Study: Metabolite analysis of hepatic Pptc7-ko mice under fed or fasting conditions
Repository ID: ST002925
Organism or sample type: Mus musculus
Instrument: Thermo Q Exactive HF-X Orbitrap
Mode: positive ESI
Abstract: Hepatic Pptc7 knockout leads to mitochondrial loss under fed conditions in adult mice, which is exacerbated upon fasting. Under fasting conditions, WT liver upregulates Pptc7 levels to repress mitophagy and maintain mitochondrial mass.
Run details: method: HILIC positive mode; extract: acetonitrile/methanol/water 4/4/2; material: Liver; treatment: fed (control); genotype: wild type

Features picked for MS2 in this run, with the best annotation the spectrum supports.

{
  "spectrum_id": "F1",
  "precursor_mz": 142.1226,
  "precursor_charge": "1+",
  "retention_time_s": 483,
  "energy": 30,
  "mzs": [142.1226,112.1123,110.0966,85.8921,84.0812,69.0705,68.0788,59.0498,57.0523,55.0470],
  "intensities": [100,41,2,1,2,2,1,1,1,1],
  "annotation": ["C8H16NO+ (precursor)","C7H14N+ (loss of CH2O)","C7H12N+ (loss of CH4O)","","C5H10N+ (loss of C3H6O)","C5H9+ (loss of C3H7NO)","","","",""]
}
The ion is C8H16NO+. Estimated probability 0.99.
Ranked candidates for C8H16NO [M]+: 2-oxa-5-azoniaspiro[4.5]decane, C1CC[N+]2(CC1)CCOC2, p=0.13; not listed, p=0.87

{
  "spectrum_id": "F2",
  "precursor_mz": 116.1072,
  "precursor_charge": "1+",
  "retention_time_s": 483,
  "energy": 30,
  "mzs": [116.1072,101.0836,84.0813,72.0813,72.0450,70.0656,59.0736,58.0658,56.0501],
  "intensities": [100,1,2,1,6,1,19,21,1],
  "annotation": ["C6H14NO+ (precursor)","","C5H10N+ (loss of CH4O)","C4H10N+ (loss of C2H4O)","C3H6NO+ (loss of C3H8)","C4H8N+ (loss of C2H6O)","","C3H8N+ (loss of C3H6O)",""]
}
The ion is C6H14NO+. Estimated probability 1.00.
Ranked candidates for C6H14NO [M]+: Acetonyltrimethylammonium, CC(=O)C[N+](C)(C)C, p=0.36; 2-methoxyethenyl(trimethyl)azanium, COC=C[N+](C)(C)C, p=0.04; trimethyl(prop-2-enoxy)azanium, C=CCO[N+](C)(C)C, p=0.03; not listed, p=0.57

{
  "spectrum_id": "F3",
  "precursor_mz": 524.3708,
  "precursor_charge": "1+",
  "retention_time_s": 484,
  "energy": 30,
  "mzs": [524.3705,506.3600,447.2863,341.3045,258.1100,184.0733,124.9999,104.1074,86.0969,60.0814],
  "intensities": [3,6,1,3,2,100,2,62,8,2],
  "annotation": ["C26H55NO7P+ (precursor)","C26H53NO6P+ (loss of H2O)","","","","C5H15NO4P+","","C5H14NO+","C5H12N+",""]
}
Lipid: LPC 18:0 (C26H54NO7P, [M+H]+). Branching and the place of the chain on the backbone are not determined.

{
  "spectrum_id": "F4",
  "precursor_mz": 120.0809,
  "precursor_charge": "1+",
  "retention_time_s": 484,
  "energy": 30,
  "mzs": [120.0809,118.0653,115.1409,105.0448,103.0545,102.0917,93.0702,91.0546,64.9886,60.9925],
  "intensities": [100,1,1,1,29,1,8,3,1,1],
  "annotation": ["C8H10N+ (precursor)","","","","C8H7+ (loss of NH3)","","C7H9+ (loss of HCN)","C7H7+ (loss of CH3N)","",""]
}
The ion is C8H10N+. May be an in-source fragment. Estimated probability 1.00.

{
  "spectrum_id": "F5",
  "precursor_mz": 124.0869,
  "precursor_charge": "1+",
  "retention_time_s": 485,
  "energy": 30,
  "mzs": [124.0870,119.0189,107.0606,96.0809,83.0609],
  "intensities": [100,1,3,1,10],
  "annotation": ["C6H10N3+ (precursor)","","C6H7N2+ (loss of NH3)","","C4H7N2+ (loss of C2H3N)"]
}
The ion is C6H10N3+. Estimated probability 1.00.
